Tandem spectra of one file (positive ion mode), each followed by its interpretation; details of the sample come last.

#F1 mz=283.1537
strong (>30%): 97.0653 [C6H9O+ (loss of C9H14O4)] 123.0807
medium (5-30%): 95.0860 [C7H11+ (loss of C8H12O5)] 107.0859 [C8H11+ (loss of C7H12O5)] 109.0651 [C7H9O+ (loss of C8H14O4)] 109.1015 [C8H13+ (loss of C7H10O5)] 111.0444 [C6H7O2+ (loss of C9H16O3)] 111.0809 [C7H11O+ (loss of C8H12O4)] 113.0601 [C6H9O2+ (loss of C9H14O3)] 115.0756 [C6H11O2+ (loss of C9H12O3)] 121.1016 125.0602 [C7H9O2+ (loss of C8H14O3)] 137.0963 139.0759 [C8H11O2+ (loss of C7H12O3)] 159.1166 [C12H15+ (loss of C3H8O5)] 169.0861 [C9H13O3+ (loss of C6H10O2)] 172.9899 177.1275 [C12H17O+ (loss of C3H6O4)] 179.1073 [C11H15O2+ (loss of C4H8O3)] 209.0788 219.1748 225.1129 [C12H17O4+ (loss of C3H6O)] 231.8997 237.1848 247.1700 265.1439 [C15H21O4+ (loss of H2O)] 265.1813 283.1532 [C15H23O5+ precursor]
ID: Ion formula C15H23O5+; adduct and structure open. Estimated probability 1.00. It comes off at 5.4 min.

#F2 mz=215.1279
strong (>30%): 97.0653 [C6H9O+ (loss of C5H10O3)] 123.0807
medium (5-30%): 95.0861 [C7H11+ (loss of C4H8O4)] 99.0444 [C5H7O2+ (loss of C6H12O2)] 109.1016 [C8H13+ (loss of C3H6O4)] 121.1015 137.0958 149.9611 215.1273 [C11H19O4+ precursor]
weak (<5%): 81.0705 [C6H9+ (loss of C5H10O4)] 101.0602 [C5H9O2+ (loss of C6H10O2)] 109.0654 [C7H9O+ (loss of C4H10O3)] 121.0286 150.9414 179.1068 [C11H15O2+ (loss of 2 H2O)] 191.9718
ID: Ion C11H19O4+, likely [M+H]+ of C11H18O4; structure open. Estimated probability 0.92. It comes off at 4.2 min.

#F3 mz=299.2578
strong (>30%): 81.0705 [C6H9+] 83.0862 [C6H11+] 95.0861 [C7H11+] 97.0653 [C6H9O+] 97.1017 [C7H13+] 107.0861 [C8H11+ (loss of C10H24O3)] 109.1016 [C8H13+ (loss of C10H22O3)] 111.1172 [C8H15+ (loss of C10H20O3)] 121.1014 123.0808 123.1172 263.2374 [C18H31O+ (loss of 2 H2O)] 299.2577 [C18H35O3+ precursor]
medium (5-30%): 85.0655 [C5H9O+] 99.0809 [C6H11O+] 109.0651 [C7H9O+ (loss of C11H26O2)] 111.0810 [C7H11O+ (loss of C11H24O2)] 113.0601 133.1015 [C10H13+ (loss of C8H22O3)] 135.1169 [C10H15+ (loss of C8H20O3)] 137.0963 137.1327 [C10H17+ (loss of C8H18O3)] 139.0745 147.1170 [C11H15+ (loss of C7H20O3)] 149.1327 [C11H17+ (loss of C7H18O3)] 163.1488 [C12H19+ (loss of C6H16O3)] 245.2268 [C18H29+ (loss of 3 H2O)] 281.2474 [C18H33O2+ (loss of H2O)]
ID: Level 3: related to FA 18:2, with +H2O (+18.0106 Da). Ion formula C18H35O3+. The formula is firmer than the structure. It comes off at 6.9 min.

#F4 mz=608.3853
strong (>30%): 89.0603 [C4H9O2+] 133.0861 [C6H13O3+]
medium (5-30%): 87.0446 [C4H7O2+] 177.1120 [C8H17O4+] 591.3585
weak (<5%): 131.0705
ID: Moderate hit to HO-PEG13-OH, OCCOCCOCCOCCOCCOCCOCCOCCOCCOCCOCCOCCOCCO; C26H54O14 as [M+NH4]+. The formula is firmer than the structure. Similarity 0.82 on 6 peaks. It comes off at 3.6 min.

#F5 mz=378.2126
strong (>30%): 95.0859 [C7H11+] 97.0653 [C6H9O+] 99.0447 [C5H7O2+] 111.0807 [C7H11O+] 123.0808
medium (5-30%): 79.0548 [C6H7+] 81.0707 [C6H9+] 83.0857 [C6H11+] 85.0653 [C5H9O+] 91.0548 [C7H7+] 93.0704 [C7H9+] 95.0497 [C6H7O+] 99.0809 [C6H11O+] 101.0602 [C5H9O2+] 109.0652 [C7H9O+] 109.1017 [C8H13+] 111.0444 [C6H7O2+] 113.0599 [C6H9O2+] 115.0759 [C6H11O2+] 121.1016 125.0595 [C7H9O2+] 127.0751 [C7H11O2+] 137.0962 153.0919 [C9H13O2+] 155.1072 [C9H15O2+] 175.0277 337.1273 337.1646
ID: Ion formula C17H32NO8+; adduct and structure open. Estimated probability 0.95. It comes off at 5.3 min.
Ranked candidates for C17H28O8 [M+NH4]+: C(OCC(COCC1CO1)(COCC1CO1)COCC1CO1)C1CO1, p=0.25 | other, p=0.75

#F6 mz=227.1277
strong (>30%): 109.0652 [C7H9O+ (loss of C5H10O3)] 121.1014 123.0807 149.0962 [C10H13O+ (loss of C2H6O3)] 169.0860 [C9H13O3+ (loss of C3H6O)]
medium (5-30%): 81.0704 [C6H9+ (loss of C6H10O4)] 93.0705 [C7H9+ (loss of C5H10O4)] 95.0861 [C7H11+ (loss of C5H8O4)] 97.0652 [C6H9O+ (loss of C6H10O3)] 107.0858 [C8H11+ (loss of C4H8O4)] 109.1013 [C8H13+ (loss of C4H6O4)] 111.0446 [C6H7O2+ (loss of C6H12O2)] 113.0602 [C6H9O2+ (loss of C6H10O2)] 123.1166 125.0598 [C7H9O2+ (loss of C5H10O2)] 135.0805 [C9H11O+ (loss of C3H8O3)] 135.1168 [C10H15+ (loss of C2H4O4)] 139.1118 [C9H15O+ (loss of C3H4O3)] 145.1012 [C11H13+ (loss of CH6O4)] 151.0756 [C9H11O2+ (loss of C3H8O2)] 163.1116 [C11H15O+ (loss of CH2O2 + H2O)] 167.1069 [C10H15O2+ (loss of C2H4O2)] 173.0964 [C12H13O+ (loss of 3 H2O)] 181.1223 [C11H17O2+ (loss of CH2O2)] 191.1069 [C12H15O2+ (loss of 2 H2O)] 209.1172 [C12H17O3+ (loss of H2O)] 209.1534 227.1274 [C12H19O4+ precursor]
ID: Ion C12H19O4+, likely [M+H]+ of C12H18O4; structure open. Estimated probability 0.85. It comes off at 4.7 min.

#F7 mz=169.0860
strong (>30%): 81.0705 [C6H9+ (loss of C3H4O3)] 109.0652 [C7H9O+ (loss of C2H4O2)] 123.0807
medium (5-30%): 79.0548 [C6H7+ (loss of C3H6O3)] 111.0444 [C6H7O2+ (loss of C3H6O)] 127.0756 [C7H11O2+ (loss of C2H2O)] 169.0860 [C9H13O3+ precursor]
ID: Ion C9H13O3+, likely [M+H]+ of C9H12O3; structure open. Estimated probability 0.83. It comes off at 1.4 min.
Ranked candidates for C9H12O3 [M+H]+: 3-methyl-2-(3-oxobutyl)-2H-furan-5-one, CC(=O)CCC1OC(=O)C=C1C, p=0.27 | 3,5-dimethyl-5-(2-oxopropyl)furan-2-one, CC(=O)CC1(C)C=C(C)C(=O)O1, p=0.14 | CC(=O)CCC1=C(C)COC1=O (in silico), p=0.05 | other, p=0.54

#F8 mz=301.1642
strong (>30%): 97.0653 [C6H9O+] 113.0600 [C6H9O2+ (loss of C9H16O4)]
medium (5-30%): 83.0495 [C5H7O+] 93.0703 [C7H9+] 95.0861 [C7H11+] 99.0446 [C5H7O2+] 99.0809 [C6H11O+] 101.0604 [C5H9O2+] 107.0868 [C8H11+ (loss of C7H14O6)] 109.0655 [C7H9O+ (loss of C8H16O5)] 109.1018 [C8H13+ (loss of C7H12O6)] 111.0442 [C6H7O2+ (loss of C9H18O4)] 111.0809 [C7H11O+ (loss of C8H14O5)] 115.0758 [C6H11O2+ (loss of C9H14O4)] 119.0855 [C9H11+ (loss of C6H14O6)] 121.1015 123.0809 125.0600 [C7H9O2+ (loss of C8H16O4)] 137.0962 139.0755 [C8H11O2+ (loss of C7H14O4)] 157.0172 159.1173 [C12H15+ (loss of C3H10O6)] 169.0859 [C9H13O3+ (loss of C6H12O3)]
weak (<5%): 123.0423 127.0754 [C7H11O2+ (loss of C8H14O4)] 151.0763 [C9H11O2+ (loss of C6H14O4)] 172.9903 179.1067 [C11H15O2+ (loss of C4H10O4)]
ID: Tentative composition C15H25O6+. Estimated probability 0.82. It comes off at 5.5 min.

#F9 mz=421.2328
strong (>30%): 421.2329 [C18H39NaO7P+ precursor]
medium (5-30%): 146.9819 [C2H5NaO4P+] 221.0550 [C6H15NaO5P+] 321.1439 [C12H27NaO6P+ (loss of C6H12O)]
weak (<5%): 97.0652 [C6H9O+] 101.0601 [C5H9O2+] 123.0804 141.0888 [C6H14NaO2+] 203.0443 [C6H13NaO4P+]
ID: Ion C18H39NaO7P+, likely [M+Na]+ of C18H39O7P; structure open. Estimated probability 0.98. It comes off at 6.4 min.
Ranked candidates for C18H39O7P [M+Na]+: Tri(butoxyethyl)phosphate, CCCCOCCOP(=O)(OCCOCCCC)OCCOCCCC, p=0.17 | other, p=0.83

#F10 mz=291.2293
strong (>30%): 291.2293 [C17H32NaO2+ precursor]
weak (<5%): 81.0706 [C6H9+] 93.0706 [C7H9+ (loss of C10H23NaO2)] 95.0496 [C6H7O+ (loss of C11H25NaO)] 95.0861 [C7H11+ (loss of C10H21NaO2)] 97.0654 [C6H9O+ (loss of C11H23NaO)] 101.0601 [C5H9O2+ (loss of C12H23Na)] 107.0860 [C8H11+ (loss of C9H21NaO2)] 109.0651 [C7H9O+ (loss of C10H23NaO)] 109.1019 [C8H13+ (loss of C9H19NaO2)] 111.0448 113.0600 [C6H9O2+ (loss of C11H23Na)] 121.1015 123.0808 123.1174 137.0965 147.1183 [C11H15+ (loss of C6H17NaO2)] 159.1169 169.0862 170.0898 203.0585 203.1047 227.0587 233.0783 233.1150 245.0688 250.1846 273.1844
ID: Ion formula C17H32NaO2+; adduct and structure open. Another ion of the same compound would help confirm this. Estimated probability 0.98. It comes off at 6.6 min.

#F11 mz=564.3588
strong (>30%): 89.0603 [C4H9O2+ (*CCOCCO)] 133.0861 [C6H13O3+ (*CCOCCOCCO)]
medium (5-30%): 87.0446 [C4H7O2+] 177.1123 [C8H17O4+ (*CCOCCOCCOCCO)] 547.3336 [C24H51O13+ (loss of NH3)]
ID: C24H50O13, seen as [M+NH4]+. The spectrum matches dodecaethylene glycol, C(COCCOCCOCCOCCO)OCCOCCOCCOCCOCCOCCOCCO (MSI level 2). It comes off at 3.6 min.

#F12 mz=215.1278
strong (>30%): 97.0653 [C6H9O+ (loss of C5H10O3)] 123.0807
medium (5-30%): 95.0862 [C7H11+ (loss of C4H8O4)] 99.0446 [C5H7O2+ (loss of C6H12O2)] 109.0653 [C7H9O+ (loss of C4H10O3)] 109.1017 [C8H13+ (loss of C3H6O4)] 121.1015 137.0964 179.1067 [C11H15O2+ (loss of 2 H2O)] 215.1268 [C11H19O4+ precursor]
weak (<5%): 79.0549 [C6H7+ (loss of C5H12O4)] 81.0706 [C6H9+ (loss of C5H10O4)] 101.0602 [C5H9O2+ (loss of C6H10O2)] 139.0756 [C8H11O2+ (loss of C3H8O2)] 181.1229 193.0008
ID: Ion formula C11H19O4+; adduct and structure open. Estimated probability 0.96. It comes off at 4.6 min.

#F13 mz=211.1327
strong (>30%): 123.0807 147.1170 [C11H15+ (loss of CH2O2 + H2O)] 151.1119 [C10H15O+ (loss of C2H4O2)] 193.1225 [C12H17O2+ (loss of H2O)]
medium (5-30%): 93.0704 [C7H9+ (loss of C5H10O3)] 95.0861 [C7H11+ (loss of C5H8O3)] 97.0653 [C6H9O+ (loss of C6H10O2)] 107.0860 [C8H11+ (loss of C4H8O3)] 109.0652 [C7H9O+ (loss of C5H10O2)] 109.1016 [C8H13+ (loss of C4H6O3)] 111.0808 [C7H11O+ (loss of C5H8O2)] 115.0759 [C6H11O2+ (loss of C6H8O)] 119.0859 [C9H11+ (loss of C3H8O3)] 123.1171 128.9510 133.1014 [C10H13+ (loss of C2H6O3)] 135.0443 135.0805 [C9H11O+ (loss of C3H8O2)] 137.0963 146.9740 151.0760 [C9H11O2+ (loss of C3H8O)] 153.0546 [C8H9O3+ (loss of C4H10)] 153.0910 [C9H13O2+ (loss of C3H6O)] 165.0913 [C10H13O2+ (loss of C2H6O)] 165.1275 [C11H17O+ (loss of CH2O2)] 169.9899 175.1118 [C12H15O+ (loss of 2 H2O)] 211.1317 [C12H19O3+ precursor]
ID: Ion C12H19O3+, likely [M+H]+ of C12H18O3; structure open. Estimated probability 0.83. It comes off at 6.7 min.

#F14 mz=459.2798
strong (>30%): 89.0603 [C4H9O2+ (*CCOCCO)] 133.0862 [C6H13O3+ (*CCOCCOCCO)]
medium (5-30%): 87.0446 [C4H7O2+] 177.1124 [C8H17O4+ (*CCOCCOCCOCCO)]
ID: [M+H]+ of C20H42O11: decaethylene glycol, OCCOCCOCCOCCOCCOCCOCCOCCOCCOCCO. Estimated probability 0.91. It comes off at 3.4 min.
Ranked candidates for C20H42O11 [M+H]+: decaethylene glycol, OCCOCCOCCOCCOCCOCCOCCOCCOCCOCCO, p=0.91 | other, p=0.09

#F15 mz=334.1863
strong (>30%): 97.0653 [C6H9O+] 101.0601 [C5H9O2+] 109.0652 [C7H9O+] 113.0602 [C6H9O2+] 115.0756 [C6H11O2+] 123.0807 169.0860 [C9H13O3+ (loss of C6H15NO4)]
medium (5-30%): 79.0550 [C6H7+] 81.0706 [C6H9+] 85.0650 [C5H9O+] 93.0703 [C7H9+] 95.0862 [C7H11+] 99.0446 [C5H7O2+] 109.1014 [C8H13+] 111.0445 [C6H7O2+] 111.0808 [C7H11O+] 125.0601 [C7H9O2+] 127.0755 [C7H11O2+] 131.0705 [C6H11O3+] 137.0963 139.0751 [C8H11O2+ (loss of C7H17NO5)] 141.0909 [C8H13O2+ (loss of C7H15NO5)] 149.0598 [C9H9O2+ (loss of C6H19NO5)] 155.1067 [C9H15O2+ (loss of C6H13NO5)] 157.0178 293.1041 293.1358 334.1828
ID: Ion C15H28NO7+, likely [M+NH4]+ of C15H24O7; structure open. Estimated probability 0.91. It comes off at 4.6 min.

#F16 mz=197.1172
strong (>30%): 95.0861 [C7H11+ (loss of C4H6O3)] 97.0653 [C6H9O+ (loss of C5H8O2)] 109.1016 [C8H13+ (loss of C3H4O3)] 113.9640 121.1014 123.0807 137.0962 139.0754 [C8H11O2+ (loss of C3H6O)]
medium (5-30%): 81.0704 [C6H9+ (loss of C5H8O3)] 93.0704 [C7H9+ (loss of C4H8O3)] 109.0652 [C7H9O+ (loss of C4H8O2)] 111.0809 [C7H11O+ (loss of C4H6O2)] 114.9657 119.0858 [C9H11+ (loss of C2H6O3)] 123.1170 125.9848 128.0006 131.9744 132.9782 133.1014 [C10H13+ (loss of CH2O2 + H2O)] 139.1117 [C9H15O+ (loss of C2H2O2)] 151.1122 [C10H15O+ (loss of CH2O2)] 151.1479 155.9746 155.9951 161.0958 [C11H13O+ (loss of 2 H2O)] 179.1069 [C11H15O2+ (loss of H2O)] 197.1159 [C11H17O3+ precursor]
ID: Ion formula C11H17O3+; adduct and structure open. Estimated probability 1.00. It comes off at 6.7 min.

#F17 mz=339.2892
strong (>30%): 95.0860 [C7H11+] 109.1016 [C8H13+] 121.1015 123.0807 123.1171 137.0575 137.0962 151.1482 [C11H19+ (loss of C10H20O3)] 209.0786 321.2789 [C21H37O2+ (loss of H2O)]
medium (5-30%): 81.0706 [C6H9+] 83.0862 [C6H11+] 97.0654 [C6H9O+] 97.1016 [C7H13+] 107.0861 [C8H11+] 111.0808 [C7H11O+] 113.0600 [C6H9O2+] 123.0421 135.1170 [C10H15+] 137.1325 [C10H17+] 139.1118 [C9H15O+] 149.1328 [C11H17+ (loss of C10H22O3)] 163.1483 [C12H19+ (loss of C9H20O3)] 179.1433 [C12H19O+ (loss of C9H20O2)] 191.1794 [C14H23+ (loss of C7H16O3)] 265.1056 303.2680 339.2892 [C21H39O3+ precursor]
ID: Ion formula C21H39O3+; adduct and structure open. Estimated probability 0.99. It comes off at 7.0 min.

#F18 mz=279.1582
strong (>30%): 149.0234 [C8H5O3+ (loss of C8H18O)]
medium (5-30%): 123.0807 221.1150 279.1569 [C16H23O4+ precursor]
ID: Formula C16H22O4, ion [M+H]+. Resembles Dibutyl phthalate (CCCCOC(=O)c1ccccc1C(=O)OCCCC) but not peak for peak; possibly an isomer. It comes off at 6.7 min.

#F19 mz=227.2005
strong (>30%): 81.0706 [C6H9+ (loss of C8H18O2)] 95.0861 [C7H11+ (loss of C7H16O2)] 107.0859 [C8H11+ (loss of C6H16O2)] 109.0652 [C7H9O+ (loss of C7H18O)] 109.1016 [C8H13+ (loss of C6H14O2)] 121.1015 123.0807 123.1170 135.1170 149.0962 149.1327 [C11H17+ (loss of C3H10O2)] 151.1482 [C11H19+ (loss of C3H8O2)] 169.0860 191.1795 [C14H23+ (loss of 2 H2O)]
medium (5-30%): 83.0862 [C6H11+ (loss of C8H16O2)] 85.0655 [C5H9O+ (loss of C9H18O)] 93.0704 [C7H9+ (loss of C7H18O2)] 97.0653 [C6H9O+ (loss of C8H18O)] 113.0601 [C6H9O2+ (loss of C8H18)] 125.0965 [C8H13O+ (loss of C6H14O)] 135.0806 139.1118 [C9H15O+ (loss of C5H12O)] 163.1117 167.1069 186.1854 191.1069 209.1174 227.2004 [C14H27O2+ precursor]
ID: Ion C14H27O2+, likely [M+H]+ of C14H26O2; structure open. Estimated probability 0.90. It comes off at 5.8 min.

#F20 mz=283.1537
strong (>30%): 97.0653 [C6H9O+ (loss of C9H14O4)] 123.0807
medium (5-30%): 81.0706 [C6H9+] 83.0862 [C6H11+] 93.0702 [C7H9+ (loss of C8H14O5)] 95.0861 [C7H11+ (loss of C8H12O5)] 101.0602 [C5H9O2+ (loss of C10H14O3)] 107.0860 [C8H11+ (loss of C7H12O5)] 109.0651 [C7H9O+ (loss of C8H14O4)] 109.1017 [C8H13+ (loss of C7H10O5)] 111.0444 [C6H7O2+ (loss of C9H16O3)] 111.0808 [C7H11O+ (loss of C8H12O4)] 113.0604 [C6H9O2+ (loss of C9H14O3)] 115.0760 [C6H11O2+ (loss of C9H12O3)] 121.1015 123.1169 125.0602 [C7H9O2+ (loss of C8H14O3)] 125.0961 [C8H13O+ (loss of C7H10O4)] 135.1170 [C10H15+ (loss of C5H8O5)] 137.0961 139.0755 [C8H11O2+ (loss of C7H12O3)] 149.1327 [C11H17+ (loss of C4H6O5)] 159.1171 [C12H15+ (loss of C3H8O5)] 169.0864 [C9H13O3+ (loss of C6H10O2)] 179.1066 [C11H15O2+ (loss of C4H8O3)] 209.0781 225.1124 [C12H17O4+ (loss of C3H6O)] 283.1520 [C15H23O5+ precursor]
ID: Ion C15H23O5+, likely [M+H]+ of C15H22O5; structure open. Estimated probability 0.77. It comes off at 6.7 min.
Ranked candidates for C15H22O5 [M+H]+: artemisinin, CC1CCC2C(C)C(=O)OC3OC4(C)CCC1C32OO4, p=0.35 | CC(C=CC1(O)C2(C)COC1(C)CC(O)C2)=CC(=O)O, p=0.09 | CC1CCC23OOC(C)(O2)C2OC3(C1)C(C)C(=O)C2C, p=0.05 | other, p=0.51

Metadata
Mass spectrometer: Q Exactive
Run type: blank
Method: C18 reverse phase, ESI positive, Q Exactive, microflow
Study: 09182020 Mouse diet study microflow
Tags: feeding study, iron overload, iron deficiency, metals, iron
Repository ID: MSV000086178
